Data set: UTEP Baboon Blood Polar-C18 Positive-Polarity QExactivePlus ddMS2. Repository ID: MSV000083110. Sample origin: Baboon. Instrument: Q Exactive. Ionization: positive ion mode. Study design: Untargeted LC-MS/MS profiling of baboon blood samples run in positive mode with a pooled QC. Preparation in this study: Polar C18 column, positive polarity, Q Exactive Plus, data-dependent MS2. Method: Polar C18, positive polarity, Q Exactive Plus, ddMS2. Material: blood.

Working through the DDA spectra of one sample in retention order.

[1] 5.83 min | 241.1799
223.1694 : 999 = C14H23O2+
95.0855 : 806 = C7H11+
81.0699 : 578 = C6H9+
222.0858 : 498
71.0492 : 431 = C4H7O+
199.1158 : 425
147.1169 : 421 = C11H15+
209.0540 : 401
181.0592 : 379
127.0123 : 374
Annotation: Composition C14H25O3+; not identified further. This ion alone may not settle the call. Confidence 0.98.

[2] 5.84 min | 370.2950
85.0284 : 999 = C4H5O2+
370.2950 : 655 = precursor
60.0810 : 128 = C3H10N+
311.2217 : 66 = C18H31O4+
Annotation: CAR 14:1, C21H39NO4, [M+H]+; acylcarnitine by its class-specific fragments.

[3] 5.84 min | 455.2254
455.2257 : 999 = precursor
395.2037 : 186 = C19H32NaO7+
351.2141 : 124 = C18H32NaO5+
353.1268 : 95
371.1376 : 92
159.0652 : 66 = C7H11O4+
413.1486 : 59
394.1534 : 58
339.1779 : 46 = C16H28NaO6+
396.2072 : 37
Annotation: Likely formula C21H36O9 ([M+Na]+, ion C21H36NaO9+). Confidence 0.95.

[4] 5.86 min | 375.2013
159.0652 : 999 = C7H11O4+
315.1801 : 368 = C16H27O6+
357.1906 : 292 = C18H29O7+
217.1435 : 255 = C11H21O4+
135.1169 : 243 = C10H15+
153.1274 : 163 = C10H17O+
255.1591 : 134 = C14H23O4+
57.0338 : 97 = C3H5O+
199.1330 : 70 = C11H19O3+
297.1697 : 63 = C16H25O5+
Annotation: Composition C18H31O8+; not identified further. Class: Glycerolipids. Confidence 1.00.

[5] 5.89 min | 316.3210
316.3209 : 999 = precursor
106.0863 : 247
88.0757 : 91
57.0702 : 75 = C4H9+
71.0856 : 65 = C5H11+
85.1012 : 42 = C6H13+
135.1169 : 35 = C10H15+
255.0841 : 31
217.1435 : 31
70.0652 : 27
Annotation: Composition C19H42NO2+; not identified further. Confidence 1.00.

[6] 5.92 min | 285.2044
285.2039 : 999 = precursor
249.1850 : 418 = C16H25O2+
121.1012 : 105 = C9H13+
93.0699 : 100 = C7H9+
81.0699 : 91 = C6H9+
250.1884 : 68
67.0544 : 62 = C5H7+
107.0856 : 60 = C8H11+
267.1958 : 53 = C16H27O3+
95.0855 : 49 = C7H11+
Annotation: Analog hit: FA 18:2;O3 | [M+H-H2O]+ | delta -26.0157 | -C2H2. That gives C16H29O4+. The formula is firmer than the structure.

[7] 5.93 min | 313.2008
313.2010 : 999 = precursor
95.0856 : 997 = C7H11+
81.0699 : 466 = C6H9+
161.1325 : 310 = C12H17+
109.1013 : 278 = C8H13+
67.0544 : 244 = C5H7+
83.0855 : 200 = C6H11+
69.0700 : 194 = C5H9+
179.1431 : 165 = C12H19O+
85.0648 : 127 = C5H9O+
Annotation: Tentative composition C17H29O5+. Confidence 0.78.

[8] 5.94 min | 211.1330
151.1118 : 999 = C10H15O+
211.1329 : 356 = precursor
152.1151 : 102
165.1274 : 99 = C11H17O+
193.1225 : 51 = C12H17O2+
133.1013 : 42 = C10H13+
Annotation: Composition C12H19O3+; not identified further. Confidence 1.00.

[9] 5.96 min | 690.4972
89.0598 : 999 = C4H9O2+
59.0494 : 511 = C3H7O+
145.1224 : 400 = C8H17O2+
101.0962 : 352 = C6H13O+
159.1380 : 295 = C9H19O2+
103.0754 : 254 = C5H11O2+
133.0860 : 251 = C6H13O3+
57.0702 : 221 = C4H9+
203.1644 : 194 = C11H23O3+
131.1068 : 138 = C7H15O2+
Annotation: Likely formula C33H68O13 ([M+NH4]+, ion C33H72NO13+). Class: Organooxygen compounds. Confidence 0.98.

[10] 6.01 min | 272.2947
272.2950 : 999 = precursor
62.0603 : 178 = C2H8NO+
57.0702 : 91 = C4H9+
71.0856 : 76 = C5H11+
85.1012 : 54 = C6H13+
95.0856 : 38 = C7H11+
88.0216 : 37
81.0699 : 29 = C6H9+
83.0856 : 29 = C6H11+
109.1014 : 28 = C8H13+
Annotation: Likely formula C17H37NO ([M+H]+, ion C17H38NO+). Confidence 0.96.

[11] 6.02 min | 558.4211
59.0494 : 999 = C3H7O+
89.0597 : 702 = C4H9O2+
159.1380 : 637 = C9H19O2+
103.0754 : 452 = C5H11O2+
101.0962 : 362 = C6H13O+
145.1224 : 298 = C8H17O2+
57.0702 : 241 = C4H9+
203.1644 : 234 = C11H23O3+
115.1118 : 173 = C7H15O+
87.0805 : 170 = C5H11O+
Annotation: Likely formula C27H56O10 ([M+NH4]+, ion C27H60NO10+). Class: Organooxygen compounds. Confidence 0.96.

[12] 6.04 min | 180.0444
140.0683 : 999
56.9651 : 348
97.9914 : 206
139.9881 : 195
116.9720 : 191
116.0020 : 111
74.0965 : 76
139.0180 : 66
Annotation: No annotation.

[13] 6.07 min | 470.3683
59.0494 : 999 = C3H7O+
159.1380 : 437 = C9H19O2+
103.0754 : 333 = C5H11O2+
115.1118 : 183 = C7H15O+
89.0598 : 178 = C4H9O2+
57.0702 : 170 = C4H9+
101.0962 : 169 = C6H13O+
87.0805 : 98 = C5H11O+
62.0603 : 97
145.1223 : 93 = C8H17O2+
Annotation: Likely formula C23H48O8 ([M+NH4]+, ion C23H52NO8+). Class: Organooxygen compounds. Confidence 0.96.
Possible structures for C23H48O8 [M+NH4]+ (probability): CCCCOCCCOCCOCCOCCOCCOCCOCCOCCCC (in silico) (8%) | CCCCCOCCOCCOCCOCCOCCOCCOCCOCCCC (4%) | none of these (88%)

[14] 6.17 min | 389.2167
159.0652 : 999 = C7H11O4+
329.1959 : 312 = C17H29O6+
371.2065 : 230 = C19H31O7+
231.1593 : 202 = C12H23O4+
149.1326 : 189 = C11H17+
269.1749 : 114 = C15H25O4+
167.1432 : 104 = C11H19O+
57.0338 : 86 = C3H5O+
160.0686 : 66
83.0856 : 64 = C6H11+
Annotation: Composition C19H33O8+; not identified further. Confidence 1.00.

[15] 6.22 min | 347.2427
129.0546 : 999 = C6H9O3+
69.0336 : 827 = C4H5O+
57.0702 : 528 = C4H9+
95.0855 : 488 = C7H11+
83.0491 : 482 = C5H7O+
111.0441 : 471 = C6H7O2+
183.1744 : 446 = C12H23O+
109.1012 : 362 = C8H13+
71.0856 : 359 = C5H11+
329.2321 : 334 = C18H33O5+
Annotation: Likely formula C18H34O6 ([M+H]+, ion C18H35O6+). Confidence 0.82.
Possible structures (probability): Sorbitan monolaurate, CCCCCCCCCCCC(=O)OCC(O)C1OCC(O)C1O as [M+H]+ (43%) | CCCCCCCCCCCC(=O)OC(CO)C1OCC(O)C1O as [M+H]+ (9%) | CCCCCCCCCCCC(=O)OC(CO)C(O)C(O)C(O)CO as [M+H-H2O]+ (8%) | (3,4,5-trihydroxyoxan-2-yl)methyl dodecanoate, CCCCCCCCCCCC(=O)OCC1OCC(O)C(O)C1O as [M+H]+ (5%) | [(2R,3R,4R,5S)-2,3,4,5,6-pentahydroxyhexyl] dodecanoate, CCCCCCCCCCCC(=O)OCC(O)C(O)C(O)C(O)CO as [M+H-H2O]+ (5%) | none of these (30%)

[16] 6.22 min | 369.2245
369.2244 : 999 = precursor
147.1168 : 102 = C11H15+
161.1324 : 83 = C12H17+
135.1168 : 75 = C10H15+
95.0855 : 69 = C7H11+
109.1012 : 68 = C8H13+
81.0699 : 55 = C6H9+
149.1326 : 39 = C11H17+
175.1484 : 39 = C13H19+
83.0856 : 31 = C6H11+
Annotation: Composition C18H34NaO6+; not identified further. This ion alone may not settle the call. Confidence 0.94.

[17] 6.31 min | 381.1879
381.1880 : 999 = precursor
321.1671 : 272 = C16H26NaO5+
223.1305 : 173 = C11H20NaO3+
264.2686 : 62
299.1853 : 56 = C16H27O5+
322.1709 : 42
81.0699 : 39 = C6H9+
95.0856 : 37 = C7H11+
159.0654 : 22 = C7H11O4+
69.0699 : 21 = C5H9+
Annotation: Likely formula C18H30O7 ([M+Na]+, ion C18H30NaO7+). Class: Glycerolipids. Confidence 0.97.

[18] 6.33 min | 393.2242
393.2246 : 999 = precursor
333.2035 : 340 = C18H30NaO4+
149.0233 : 92 = C8H5O3+
334.2067 : 63
150.0267 : 46
71.0856 : 24 = C5H11+
57.0702 : 18 = C4H9+
159.0652 : 14 = C7H11O4+
Annotation: Likely formula C20H34O6 ([M+Na]+, ion C20H34NaO6+). Confidence 0.97.

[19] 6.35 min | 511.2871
511.2877 : 999 = precursor
451.2664 : 367 = C23H40NaO7+
452.2697 : 74
184.0734 : 64 = C9H12O4+•
353.2292 : 44 = C18H34NaO5+
89.0597 : 44 = C4H9O2+
335.2191 : 39 = C18H32NaO4+
450.2544 : 39
59.0494 : 36 = C3H7O+
140.0683 : 34
Annotation: Likely formula C25H44O9 ([M+Na]+, ion C25H44NaO9+). Confidence 0.98.

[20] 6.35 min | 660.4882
59.0494 : 999 = C3H7O+
89.0597 : 449 = C4H9O2+
159.1380 : 296 = C9H19O2+
103.0754 : 277 = C5H11O2+
133.0859 : 176 = C6H13O3+
115.1118 : 159 = C7H15O+
57.0702 : 158 = C4H9+
101.0961 : 117 = C6H13O+
147.1015 : 103 = C7H15O3+
173.1537 : 89 = C10H21O2+
Annotation: Likely formula C32H66O12 ([M+NH4]+, ion C32H70NO12+). Class: Organooxygen compounds. Confidence 0.96.

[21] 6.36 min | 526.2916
385.2735 : 999 = C25H37O3+
104.1070 : 680 = C5H14NO+
184.0733 : 531 = C5H15NO4P+
89.0597 : 494
386.2772 : 236
86.0964 : 206 = C5H12N+
59.0494 : 181 = C3H7O+
93.0699 : 151 = C7H9+
67.0544 : 150 = C5H7+
81.0699 : 137 = C6H9+
Annotation: Composition C27H45NO7P+; not identified further. Class: Glycerophospholipids. Confidence 0.96.

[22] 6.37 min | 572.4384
59.0494 : 999 = C3H7O+
159.1380 : 547 = C9H19O2+
89.0597 : 442 = C4H9O2+
103.0754 : 387 = C5H11O2+
101.0962 : 256 = C6H13O+
57.0702 : 215 = C4H9+
145.1223 : 196 = C8H17O2+
115.1118 : 179 = C7H15O+
184.0734 : 167 = C9H12O4+•
203.1643 : 166 = C11H23O3+
Annotation: Likely formula C28H58O10 ([M+NH4]+, ion C28H62NO10+). Class: Organooxygen compounds. Confidence 0.95.

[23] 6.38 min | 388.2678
275.2005 : 999 = C18H27O2+
311.2216 : 493 = C18H31O4+
293.2113 : 490 = C18H29O3+
257.1903 : 184 = C18H25O+
276.2036 : 164
111.0440 : 151 = C6H7O2+
81.0700 : 137 = C6H9+
95.0855 : 135 = C7H11+
195.1743 : 123 = C13H23O+
215.1791 : 112
Annotation: Likely formula C20H34O6 ([M+NH4]+, ion C20H38NO6+). Confidence 0.96.

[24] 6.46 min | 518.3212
146.9818 : 999 = C2H5NaO4P+
459.2482 : 558 = C21H41NaO7P+
313.2737 : 427 = C19H37O3+
518.3218 : 425 = precursor
86.0964 : 324 = C5H12N+
57.0702 : 99 = C4H9+
460.2516 : 98
71.0856 : 83 = C5H11+
314.2769 : 70
85.1012 : 60 = C6H13+
Annotation: Composition C24H50NNaO7P+; not identified further. Class: Glycerophospholipids. Confidence 1.00.

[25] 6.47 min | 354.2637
354.2638 : 999 = precursor
294.2428 : 136 = C18H32NO2+
60.0447 : 63 = C2H6NO+
277.2155 : 59 = C18H29O2+
139.1118 : 52 = C9H15O+
95.0855 : 52 = C7H11+
295.2218 : 49
81.0699 : 42 = C6H9+
121.1012 : 42 = C9H13+
67.0544 : 33 = C5H7+
Annotation: Composition C20H36NO4+; not identified further. Confidence 0.99.

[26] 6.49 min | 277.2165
277.2162 : 999 = precursor
93.0699 : 226 = C7H9+
135.1168 : 198 = C10H15+
107.0855 : 168 = C8H11+
121.1012 : 155 = C9H13+
81.0699 : 142 = C6H9+
95.0855 : 129 = C7H11+
259.2058 : 128 = C18H27O+
99.0805 : 121 = C6H11O+
149.1326 : 111 = C11H17+
Annotation: Composition C18H29O2+; not identified further. Confidence 1.00.

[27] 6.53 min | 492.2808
159.0652 : 999 = C7H11O4+
175.1482 : 213 = C13H19+
193.1588 : 191 = C13H21O+
415.2325 : 188 = C21H35O8+
257.1748 : 183 = C14H25O4+
355.2114 : 134 = C19H31O6+
295.1903 : 91 = C17H27O4+
397.2222 : 72 = C21H33O7+
221.1537 : 66 = C14H21O2+
95.0855 : 61 = C7H11+
Annotation: Likely formula C23H38O10 ([M+NH4]+, ion C23H42NO10+). Confidence 0.99.

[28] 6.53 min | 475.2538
159.0652 : 999 = C7H11O4+
433.2326 : 481
175.1482 : 215 = C13H19+
193.1589 : 186 = C13H21O+
415.2263 : 175
313.2738 : 139 = C19H37O3+
355.2115 : 132 = C19H31O6+
257.1749 : 102 = C14H25O4+
95.0856 : 84 = C7H11+
295.1902 : 80 = C17H27O4+
Annotation: Composition C23H39O10+; not identified further. This ion alone may not settle the call. Confidence 0.97.

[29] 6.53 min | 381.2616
381.2610 : 999 = precursor
321.2399 : 168 = C18H34NaO3+
322.2438 : 33
264.2693 : 28
83.0855 : 24 = C6H11+
69.0700 : 22 = C5H9+
95.0856 : 21 = C7H11+
81.0699 : 19 = C6H9+
57.0702 : 18 = C4H9+
109.1012 : 16 = C8H13+
Annotation: Likely formula C20H38O5 ([M+Na]+, ion C20H38NaO5+). Class: Fatty Acyls. Confidence 0.99.

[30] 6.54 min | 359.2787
97.1013 : 999 = C7H13+
263.2371 : 804 = C18H31O+
83.0855 : 695 = C6H11+
69.0700 : 608 = C5H9+
111.1169 : 597 = C8H15+
245.2264 : 442 = C18H29+
95.0856 : 329 = C7H11+
81.0699 : 280 = C6H9+
109.1012 : 276 = C8H13+
57.0702 : 257 = C4H9+
Annotation: Likely formula C20H38O5 ([M+H]+, ion C20H39O5+). Class: Fatty Acyls. Confidence 0.99.

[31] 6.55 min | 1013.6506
104.1069 : 999 = C5H14NO+
459.2479 : 417
518.3215 : 404 = C24H50NNaO7P+
86.0964 : 136 = C5H12N+
146.9817 : 126 = C2H5NaO4P+
519.3249 : 77
460.2515 : 66
313.2735 : 65
105.1102 : 45
Annotation: Composition C48H100N2NaO14P2+; not identified further. Class: Glycerophospholipids. Confidence 0.99.

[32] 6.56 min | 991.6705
184.0733 : 999 = C5H15NO4P+
104.1069 : 889 = C5H14NO+
496.3396 : 743 = C24H51NO7P+
497.3431 : 136
86.0964 : 117 = C5H12N+
478.3293 : 109 = C24H49NO6P+
991.6714 : 81 = precursor
Annotation: Composition C48H101N2O14P2+; not identified further. Class: Glycerophospholipids. Confidence 0.98.

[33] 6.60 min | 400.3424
85.0284 : 999 = C4H5O2+
400.3422 : 595 = precursor
60.0811 : 116 = C3H10N+
341.2685 : 60 = C20H37O4+
Annotation: Composition C23H46NO4+; not identified further. Class: Fatty Acyls. Confidence 1.00.

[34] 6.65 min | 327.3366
310.3105 : 999 = C20H40NO+
311.3138 : 214
327.3369 : 138 = precursor
Annotation: Likely formula C20H42N2O ([M+H]+, ion C20H43N2O+). Confidence 0.99.
Possible structures for C20H42N2O [M+H]+ (probability): N-(2-aminoethyl)octadecanamide, CCCCCCCCCCCCCCCCCC(=O)NCCN (48%) | none of these (52%)

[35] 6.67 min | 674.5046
59.0494 : 999 = C3H7O+
89.0597 : 494 = C4H9O2+
159.1380 : 348 = C9H19O2+
103.0754 : 324 = C5H11O2+
115.1118 : 171 = C7H15O+
57.0702 : 155 = C4H9+
133.0860 : 151 = C6H13O3+
101.0962 : 148 = C6H13O+
147.1016 : 112 = C7H15O3+
145.1224 : 112 = C8H17O2+
Annotation: Likely formula C33H68O12 ([M+NH4]+, ion C33H72NO12+). Class: Organooxygen compounds. Confidence 0.92.

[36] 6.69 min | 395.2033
395.2037 : 999 = precursor
335.1829 : 291 = C17H28NaO5+
237.1462 : 185 = C12H22NaO3+
336.1861 : 52
313.2012 : 49 = C17H29O5+
95.0856 : 31 = C7H11+
159.0651 : 23 = C7H11O4+
238.1496 : 21
81.0700 : 17 = C6H9+
161.1328 : 15 = C12H17+
Annotation: Likely formula C19H32O7 ([M+Na]+, ion C19H32NaO7+). Confidence 0.96.

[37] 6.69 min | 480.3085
339.2894 : 999 = C21H39O3+
62.0603 : 310 = C2H8NO+
340.2928 : 203
308.2948 : 94 = C20H38NO+
155.0104 : 74 = C3H8O5P+
69.0700 : 57 = C5H9+
83.0855 : 56 = C6H11+
462.2977 : 55 = C23H45NO6P+
95.0856 : 53 = C7H11+
81.0699 : 48 = C6H9+
Annotation: [M+H]+ of LPE 18:1, C23H46NO7P (rule-based lipid annotation).

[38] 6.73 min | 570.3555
184.0734 : 999 = C5H15NO4P+
104.1070 : 872 = C5H14NO+
570.3555 : 211 = precursor
86.0964 : 178 = C5H12N+
124.9999 : 59 = C2H6O4P+
60.0810 : 56 = C3H10N+
552.3453 : 55 = C30H51NO6P+
Annotation: Lipid: LPC 22:5 (C30H52NO7P, [M+H]+). Double-bond position and branching are not determined.
